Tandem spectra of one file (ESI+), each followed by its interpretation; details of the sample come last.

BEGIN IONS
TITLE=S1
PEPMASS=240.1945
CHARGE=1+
95.0850 999 C7H11+
81.0694 569 C6H9+
121.1004 370 C9H13+
191.1056 355
223.1678 323 C14H23O2+ (NH3 lost)
109.1006 283 C8H13+
67.0540 258 C5H7+
139.1110 225 C9H15O+
187.1471 214 C14H19+ (2 H2O + NH3 lost)
209.1159 198
END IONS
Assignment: Ion formula C14H26NO2+; adduct and structure open. Elutes at 8.0 min.

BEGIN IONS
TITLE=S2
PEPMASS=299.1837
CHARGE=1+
249.1471 999 C15H21O3+ (CH6O2 lost)
221.1522 551 C14H21O2+ (C2H6O3 lost)
267.1578 544 C15H23O4+ (CH4O lost)
231.1366 391 C15H19O2+ (CH8O3 lost)
111.0798 378 C7H11O+
83.0850 215 C6H11+
203.1420 214 C14H19O+ (C2H8O4 lost)
189.1110 204 C9H17O4+
185.1316 199 C14H17+
111.0434 170 C6H7O2+
END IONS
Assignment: C16H27O5+; most likely C16H26O5 as [M+H]+. No structure assigned. Elutes at 8.0 min.

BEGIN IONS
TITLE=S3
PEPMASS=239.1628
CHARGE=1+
123.0797 999 C8H11O+
207.1369 936 C13H19O2+ (CH4O lost)
71.0488 554 C4H7O+
179.1420 421 C12H19O+ (C2H4O2 lost)
137.0954 414 C9H13O+
239.1619 360 C14H23O3+ (precursor)
161.1316 320 C12H17+ (C2H6O3 lost)
119.0848 313 C9H11+
109.0642 295 C7H9O+
189.1264 219 C13H17O+ (CH6O2 lost)
END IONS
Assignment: Level 3: related to the [M+H]+ ion of Methyl jasmonate, CCC=CCC1C(=O)CCC1CC(=O)OC, with +CH2 (+14.0157 Da). 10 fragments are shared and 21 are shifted. So [M+H]+ of C14H22O3. The link is tentative. Elutes at 8.0 min.

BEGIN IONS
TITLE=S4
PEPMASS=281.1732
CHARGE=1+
129.0538 999 C6H9O3+
249.1470 815 C15H21O3+ (CH4O lost)
281.1733 786 C16H25O4+ (precursor)
193.0849 618 C11H13O3+ (C5H12O lost)
221.1519 565 C14H21O2+ (C2H4O2 lost)
263.1627 490 C16H23O3+ (H2O lost)
231.1365 345 C15H19O2+ (CH6O2 lost)
203.1419 299 C14H19O+ (C2H6O3 lost)
109.1005 268 C8H13+
109.0642 262 C7H9O+
END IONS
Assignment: Ion formula C16H25O4+; adduct and structure open. Elutes at 8.0 min.

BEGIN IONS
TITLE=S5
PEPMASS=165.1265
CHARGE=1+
165.1264 999 C11H17O+ (precursor)
147.1159 272 C11H15+ (H2O lost)
81.0694 222 C6H9+ (C5H8O lost)
121.1004 181 C9H13+ (C2H4O lost)
95.0849 171 C7H11+ (C4H6O lost)
105.0693 160 C8H9+ (C3H8O lost)
119.0848 153 C9H11+ (C2H6O lost)
109.0641 139 C7H9O+ (C4H8 lost)
107.0848 132 C8H11+ (C3H6O lost)
123.0797 125 C8H11O+ (C3H6 lost)
END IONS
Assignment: Ion formula C11H17O+; adduct and structure open. Likely class: Organooxygen compounds. Elutes at 8.1 min.

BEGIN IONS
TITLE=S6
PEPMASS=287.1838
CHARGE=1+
255.1577 999 C14H23O4+ (CH4O lost)
237.1471 491 C14H21O3+ (CH6O2 lost)
181.1576 370 C12H21O+
111.0434 312 C6H7O2+
209.1522 279 C13H21O2+ (C2H6O3 lost)
95.0850 187 C7H11+
81.0694 136 C6H9+
121.1004 135 C9H13+
173.1315 125 C13H17+
93.0693 116 C7H9+
END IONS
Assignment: C15H27O5+; most likely C15H26O5 as [M+H]+. No structure assigned. Elutes at 8.1 min.
Possible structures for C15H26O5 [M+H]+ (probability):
COC(=O)CCC(=O)CCCCCCCCCC(=O)O (in silico) 6%
4-oxopentadecanedioic acid, O=C(O)CCCCCCCCCCC(=O)CCC(=O)O 4%
not listed 90%

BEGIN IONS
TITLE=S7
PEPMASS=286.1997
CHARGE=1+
198.1113 999 C10H16NO3+ (C5H12O lost)
170.1165 923 C9H16NO2+
99.0434 698 C5H7O2+
230.1375 494 C11H20NO4+ (C4H8 lost)
251.1624 102 C15H23O3+ (H2O + NH3 lost)
115.0383 102 C5H7O3+
157.0485 101 C7H9O4+
286.2031 89 C15H28NO4+ (precursor)
125.0227 83 C6H5O3+
74.0959 81 C4H12N+
END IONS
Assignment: Ion formula C15H28NO4+; adduct and structure open. Elutes at 8.1 min.

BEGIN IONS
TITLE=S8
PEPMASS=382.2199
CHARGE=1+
145.0851 999 C7H13O3+
73.0644 992 C4H9O+
347.1833 738 C20H27O5+ (H2O + NH3 lost)
365.1943 687 C20H29O6+ (NH3 lost)
287.1626 252 C18H23O3+ (C2H9NO3 lost)
333.1679 177 C19H25O5+ (CH7NO lost)
129.0903 173 C7H13O2+
305.1730 171 C18H25O4+ (C2H7NO2 lost)
323.1827 163 C18H27O5+ (C2H5NO lost)
315.1573 158 C19H23O4+ (CH9NO2 lost)
END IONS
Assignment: C20H32NO6+; most likely C20H28O6 as [M+NH4]+. No structure assigned. Elutes at 8.1 min.

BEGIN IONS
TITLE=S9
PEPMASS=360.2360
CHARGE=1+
233.1521 999 C15H21O2+
275.1627 920 C17H23O3+ (CH11NO3 lost)
279.1573 626 C16H23O4+ (C2H11NO2 lost)
261.1468 546 C16H21O3+ (C2H13NO3 lost)
293.1731 506 C17H25O4+ (CH9NO2 lost)
129.0538 442 C6H9O3+
307.1887 397 C18H27O4+ (2 H2O + NH3 lost)
215.1419 330 C15H19O+
243.1365 324 C16H19O2+
81.0694 305 C6H9+
END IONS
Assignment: C18H34NO6+; most likely C18H30O6 as [M+NH4]+. No structure assigned. Elutes at 8.1 min.

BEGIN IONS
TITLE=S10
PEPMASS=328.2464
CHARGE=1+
158.1167 999 C8H16NO2+
176.1272 515 C8H18NO3+
328.2464 397 C18H34NO4+ (precursor)
140.1062 296 C8H14NO+
310.2361 127 C18H32NO3+ (H2O lost)
99.0798 58
141.0902 55
123.0797 51 C8H11O+
95.0850 43
81.0695 36
END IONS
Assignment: C18H33NO4, [M+H]+: CC(C)CC1NC(=O)CCCCCCCC(C)OC(=O)CC1O or an isomer (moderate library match). Elutes at 8.1 min.

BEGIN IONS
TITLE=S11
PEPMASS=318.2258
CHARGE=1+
205.1576 999 C14H21O+
187.1472 956 C14H19+
237.1835 946 C15H25O2+ (CH7NO3 lost)
237.1107 397
223.1677 365 C14H23O2+ (C2H9NO3 lost)
251.1627 315 C15H23O3+ (CH9NO2 lost)
95.0849 310 C7H11+
121.1005 291 C9H13+
81.0695 276 C6H9+
283.1892 224 C16H27O4+ (H2O + NH3 lost)
END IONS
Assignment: C16H32NO5+; most likely C16H28O5 as [M+NH4]+. No structure assigned. Elutes at 8.1 min.

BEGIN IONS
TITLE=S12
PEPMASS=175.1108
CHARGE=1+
175.1105 999 C12H15O+ (precursor)
157.1003 294 C12H13+ (H2O lost)
119.0848 135 C9H11+ (C3H4O lost)
147.1160 117 C11H15+ (CO lost)
133.1005 89 C10H13+ (C2H2O lost)
91.0537 83 C7H7+ (C5H8O lost)
105.0693 77 C8H9+ (C4H6O lost)
129.0691 72 C10H9+ (C2H6O lost)
131.0849 57 C10H11+ (C2H4O lost)
67.0540 48 C5H7+
END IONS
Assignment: Ion formula C12H15O+; adduct and structure open. May be an in-source fragment. Elutes at 8.1 min.

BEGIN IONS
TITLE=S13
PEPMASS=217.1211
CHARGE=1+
111.0434 999 C6H7O2+
217.1212 748 C14H17O2+ (precursor)
171.1159 602 C13H15+ (CH2O2 lost)
157.1004 574 C12H13+ (C2H4O2 lost)
189.1264 434 C13H17O+ (CO lost)
199.1107 304 C14H15O+ (H2O lost)
175.1108 149 C12H15O+ (C2H2O lost)
83.0487 127 C5H7O+
131.0849 105 C10H11+ (C4H6O2 lost)
156.0926 96
END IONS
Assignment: Ion formula C14H17O2+; adduct and structure open. Elutes at 8.2 min.

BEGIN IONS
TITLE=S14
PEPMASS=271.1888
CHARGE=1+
239.1628 999 C14H23O3+ (CH4O lost)
211.1676 147 C13H23O2+ (C2H4O2 lost)
109.1006 98 C8H13+
207.1367 97 C13H19O2+ (C2H8O2 lost)
161.1315 96 C12H17+
197.1526 77 C12H21O2+ (C3H6O2 lost)
95.0850 70 C7H11+
119.0847 65 C9H11+
81.0695 64 C6H9+
168.0882 61
END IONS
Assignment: C15H27O4+; most likely C15H26O4 as [M+H]+. No structure assigned. Elutes at 8.2 min.

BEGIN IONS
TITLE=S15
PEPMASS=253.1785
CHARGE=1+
217.1575 999 C15H21O+ (2 H2O lost)
235.1677 748 C15H23O2+ (H2O lost)
107.0849 466 C8H11+
253.1785 464 C15H25O3+ (precursor)
135.0797 458 C9H11O+
193.1576 451 C13H21O+ (C2H4O2 lost)
177.1264 423 C12H17O+ (C3H8O2 lost)
175.1470 400 C13H19+ (C2H6O3 lost)
193.1214 389 C12H17O2+ (C3H8O lost)
221.1162 386
END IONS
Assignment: Ion formula C15H25O3+; adduct and structure open. Elutes at 8.2 min.

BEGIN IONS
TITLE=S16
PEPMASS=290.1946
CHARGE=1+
181.1213 999 C11H17O2+
209.1160 949 C12H17O3+ (C2H11NO2 lost)
99.0435 667 C5H7O2+
241.1421 648 C13H21O4+ (CH7NO lost)
123.1161 360 C9H15+
163.1107 275 C11H15O+
191.1057 242 C12H15O2+ (C2H13NO3 lost)
115.0384 188 C5H7O3+
227.1263 187 C12H19O4+ (C2H9NO lost)
95.0850 183 C7H11+
END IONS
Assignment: Ion formula C14H28NO5+; adduct and structure open. Elutes at 8.2 min.

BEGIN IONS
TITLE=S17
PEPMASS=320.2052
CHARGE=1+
239.1264 999 C13H19O4+ (C2H11NO2 lost)
243.1579 705 C13H23O4+ (C2H7NO2 lost)
203.1267 700 C10H19O4+
207.1005 629 C12H15O3+
211.1317 552 C12H19O3+
225.1109 475 C12H17O4+ (C3H13NO2 lost)
179.1057 389
133.1005 325 C10H13+
125.0954 288 C8H13O+
161.0952 254 C11H13O+
END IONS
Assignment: C15H30NO6+; most likely C15H26O6 as [M+NH4]+. No structure assigned. Elutes at 8.2 min.

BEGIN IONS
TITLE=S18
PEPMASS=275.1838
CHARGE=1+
193.1214 999 C12H17O2+ (C2H10O3 lost)
147.1160 857 C11H15+
175.1108 454 C12H15O+
165.1265 411 C11H17O+
225.1472 253 C13H21O3+ (CH6O2 lost)
157.1003 169 C12H13+
133.1005 155 C10H13+
81.0695 143 C6H9+
129.0539 111 C6H9O3+
119.0849 110 C9H11+
END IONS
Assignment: C14H27O5+; most likely C14H26O5 as [M+H]+. No structure assigned. Likely class: Fatty Acyls. Elutes at 8.2 min.
Possible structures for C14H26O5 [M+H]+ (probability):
dimethyl 3-hydroxydodecanedioate, COC(=O)CCCCCCCCC(O)CC(=O)OC 11%
not listed 89%

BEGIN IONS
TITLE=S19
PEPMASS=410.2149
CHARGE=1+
361.1618 999 C20H25O6+ (CH7NO lost)
197.0798 873 C10H13O4+
333.1667 871
393.1877 860 C21H29O7+ (NH3 lost)
375.1776 825 C21H27O6+ (H2O + NH3 lost)
315.1568 787 C19H23O4+ (C2H9NO3 lost)
179.1059 713 C11H15O2+
277.1414 670 C16H21O4+
343.1519 553 C20H23O5+ (CH9NO2 lost)
119.0850 517 C9H11+
END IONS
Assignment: C21H32NO7+; most likely C21H28O7 as [M+NH4]+. No structure assigned. Elutes at 8.2 min.

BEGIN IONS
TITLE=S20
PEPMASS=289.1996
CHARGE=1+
207.1368 999 C13H19O2+ (C2H10O3 lost)
189.1264 516 C13H17O+
239.1628 372 C14H23O3+ (CH6O2 lost)
161.1315 326 C12H17+
171.1158 212 C13H15+
147.1161 146 C11H15+
229.1207 128
271.1675 125
111.0434 120 C6H7O2+
179.1421 117 C12H19O+
END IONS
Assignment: C15H29O5+; most likely C15H28O5 as [M+H]+. No structure assigned. Elutes at 8.3 min.

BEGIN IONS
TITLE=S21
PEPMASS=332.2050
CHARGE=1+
301.1629 999 C15H25O6+ (CH5N lost)
125.0955 495 C8H13O+
283.1528 311 C15H23O5+ (CH7NO lost)
255.1581 284 C14H23O4+ (C2H7NO2 lost)
159.0643 253 C7H11O4+
205.1211 247 C13H17O2+
223.1314 244 C13H19O3+
113.0590 215 C6H9O2+
153.0900 205 C9H13O2+
97.1007 194 C7H13+
END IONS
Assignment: Ion formula C16H30NO6+; adduct and structure open. Elutes at 8.3 min.

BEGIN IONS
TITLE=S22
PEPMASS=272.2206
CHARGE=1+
254.2099 999 C15H28NO2+ (H2O lost)
208.1402 196
208.2047 172 C14H26N+ (CH2O2 + H2O lost)
95.0849 121 C7H11+
190.1297 117
241.1420 96
109.1006 95 C8H13+
162.1350 76
81.0694 74 C6H9+
191.1785 72 C14H23+ (CH7NO3 lost)
END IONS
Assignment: C15H30NO3+; most likely C15H29NO3 as [M+H]+. No structure assigned. Elutes at 8.3 min.

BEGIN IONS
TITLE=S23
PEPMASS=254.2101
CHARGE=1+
254.2101 999 C15H28NO2+ (precursor)
194.1524 338 C12H20NO+ (C3H8O lost)
208.2048 321 C14H26N+ (CH2O2 lost)
95.0849 245 C7H11+
109.1006 229 C8H13+
69.0696 171 C5H9+
121.1005 155 C9H13+
81.0694 153 C6H9+
135.1162 153 C10H15+
152.1424 126 C10H18N+
END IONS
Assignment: Ion formula C15H28NO2+; adduct and structure open. Co-elutes with S22, which gives this ion as a fragment: possibly formed in the source. Elutes at 8.3 min.

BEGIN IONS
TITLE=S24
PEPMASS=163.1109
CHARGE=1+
163.1107 999 C11H15O+ (precursor)
93.0694 249 C7H9+ (C4H6O lost)
135.1161 215 C10H15+ (CO lost)
145.1004 214 C11H13+ (H2O lost)
107.0849 182 C8H11+ (C3H4O lost)
121.1005 157 C9H13+ (C2H2O lost)
79.0538 149 C6H7+ (C5H8O lost)
119.0848 131 C9H11+ (C2H4O lost)
81.0694 113 C6H9+ (C5H6O lost)
67.0540 101 C5H7+ (C6H8O lost)
END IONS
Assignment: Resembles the [M+H-H2O]+ spectrum of 3-(2-methylpropyl)-3a,4,5,6-tetrahydro-2-benzofuran-1(3h)-one (CC(C)CC1OC(=O)C2=CCCCC21, m/z 177.1274); the precursor differs by -CH2. 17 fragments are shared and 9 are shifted. Ion formula C11H15O+. The scaffold is a hypothesis. Elutes at 8.3 min.

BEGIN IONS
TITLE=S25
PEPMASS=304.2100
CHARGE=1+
81.0695 999 C6H9+
223.1313 721 C13H19O3+ (C2H11NO2 lost)
255.1576 711 C14H23O4+ (CH7NO lost)
115.0747 703 C6H11O2+
99.0800 602 C6H11O+
127.0746 470 C7H11O2+
109.0642 433 C7H9O+
195.1372 423 C12H19O2+
127.1110 384 C8H15O+
227.1616 345
END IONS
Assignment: C15H30NO5+; most likely C15H26O5 as [M+NH4]+. No structure assigned. Elutes at 8.3 min.

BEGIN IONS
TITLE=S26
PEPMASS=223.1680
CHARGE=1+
223.1689 999 C14H23O2+ (precursor)
163.1108 985 C11H15O+ (C3H8O lost)
121.1005 942 C9H13+
93.0694 919 C7H9+
107.0849 918 C8H11+
109.0642 851 C7H9O+
95.0850 812 C7H11+
81.0695 758 C6H9+
149.0225 732
135.0797 663 C9H11O+ (C5H12O lost)
END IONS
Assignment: Ion formula C14H23O2+; adduct and structure open. Elutes at 8.4 min.

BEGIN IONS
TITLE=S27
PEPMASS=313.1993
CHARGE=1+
263.1628 999 C16H23O3+ (CH6O2 lost)
235.1679 556 C15H23O2+ (C2H6O3 lost)
281.1738 297 C16H25O4+ (CH4O lost)
245.1523 257 C16H21O2+ (CH8O3 lost)
137.0591 190 C8H9O2+
217.1576 184 C15H21O+ (C2H8O4 lost)
175.1471 146 C13H19+
95.0850 134 C7H11+
133.1005 133 C10H13+
161.0952 132 C11H13O+
END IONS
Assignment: C17H29O5+; most likely C17H28O5 as [M+H]+. No structure assigned. Elutes at 8.4 min.

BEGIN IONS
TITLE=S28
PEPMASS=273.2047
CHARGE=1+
223.1679 999 C14H23O2+ (CH6O2 lost)
187.1473 670 C14H19+ (CH10O4 lost)
227.1259 667
147.1160 627 C11H15+
181.1213 627
191.1056 571
95.0850 464 C7H11+
163.1109 430
121.1005 423 C9H13+
81.0694 421 C6H9+
END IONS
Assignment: C15H29O4+; most likely C15H28O4 as [M+H]+. No structure assigned. Elutes at 8.4 min.

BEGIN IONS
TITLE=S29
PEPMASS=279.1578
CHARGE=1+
247.1316 999 C15H19O3+ (CH4O lost)
279.1572 409 C16H23O4+ (precursor)
219.1368 307 C14H19O2+ (C2H4O2 lost)
201.1264 200 C14H17O+ (C2H6O3 lost)
205.1213 157 C13H17O2+ (C3H6O2 lost)
135.0434 102 C8H7O2+
111.0434 93 C6H7O2+
121.0642 90 C8H9O+
159.1160 86 C12H15+
237.1472 86 C14H21O3+ (C2H2O lost)
END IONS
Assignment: Ion formula C16H23O4+; adduct and structure open. Elutes at 8.4 min.

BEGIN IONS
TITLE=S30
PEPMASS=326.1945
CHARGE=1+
270.1322 999 C13H20NO5+ (C4H8 lost)
166.0490 967 C8H8NO3+
291.1577 576 C17H23O4+ (H2O + NH3 lost)
238.1060 459 C12H16NO4+ (C5H12O lost)
198.0750 221 C9H12NO4+
207.1005 205 C12H15O3+
143.1060 182 C8H15O2+
231.1366 166 C15H19O2+ (C2H9NO3 lost)
210.1113 163 C11H16NO3+
115.0384 159 C5H7O3+
END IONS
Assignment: Ion formula C17H28NO5+; adduct and structure open. Elutes at 8.4 min.

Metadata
Source given for the study: environmental samples
Study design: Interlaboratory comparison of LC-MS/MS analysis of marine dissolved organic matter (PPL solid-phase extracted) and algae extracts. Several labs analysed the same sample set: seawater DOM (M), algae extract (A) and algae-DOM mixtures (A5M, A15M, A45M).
Sample: extract: PPL solid-phase extraction; method: laboratory 30; material: algae extract 15% in marine DOM
Dataset: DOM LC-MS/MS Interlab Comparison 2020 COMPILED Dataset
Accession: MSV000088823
